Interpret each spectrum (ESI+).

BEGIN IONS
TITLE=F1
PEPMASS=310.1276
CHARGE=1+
84.0445 30 C4H6NO+
91.0544 7 C7H7+
97.0285 14 C5H5O2+
119.0493 11 C8H7O+
120.0808 41 C8H10N+
123.0440 20 C7H7O2+
127.0391 10 C6H7O3+
128.0704 7 C6H10NO2+
130.0498 20 C5H8NO3+
132.0808 30 C9H10N+
136.0758 90 C8H10NO+
143.0577 10
147.0442 13 C9H7O2+
149.0210 13
165.0548 100 C9H9O3+
166.0864 26 C9H12NO2+
178.0864 10 C10H12NO2+
182.0813 74 C9H12NO3+
202.0861 16 C12H12NO2+
222.0443 9
240.0544 6
244.0964 8 C14H14NO3+ (CH6O3 lost)
246.1124 9 C14H16NO3+ (CH2O2 + H2O lost)
248.0918 8 C13H14NO4+ (C2H6O2 lost)
264.1228 31 C14H18NO4+ (CH2O2 lost)
292.1175 43 C15H18NO5+ (H2O lost)
294.0970 9 C14H16NO6+ (CH4 lost)
310.1279 27 C15H20NO6+ precursor
END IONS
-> The ion is C15H20NO6+. Class: Carboxylic acids and derivatives. Estimated probability 0.97. Retention 0.5 min.

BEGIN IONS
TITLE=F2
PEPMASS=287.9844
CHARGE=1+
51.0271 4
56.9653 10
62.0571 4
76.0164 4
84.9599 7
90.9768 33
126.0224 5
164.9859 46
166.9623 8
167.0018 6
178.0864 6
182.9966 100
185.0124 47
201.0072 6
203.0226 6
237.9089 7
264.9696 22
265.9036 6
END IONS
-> No confident match or formula. Retention 0.7 min.

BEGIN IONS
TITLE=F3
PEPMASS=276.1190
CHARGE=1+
84.0447 31 C4H6NO+
84.9599 8
101.0713 8 C4H9N2O+
130.0499 100 C5H8NO3+
132.1021 7 C6H14NO2+
147.0764 62 C5H11N2O3+
161.0120 10
197.0189 30
197.8923 8
202.9522 7
203.1994 5
204.9334 23
232.1100 9
253.8787 9
266.7287 5
END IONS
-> The ion is C10H18N3O6+. Class: Carboxylic acids and derivatives. Estimated probability 1.00. Retention 0.7 min.
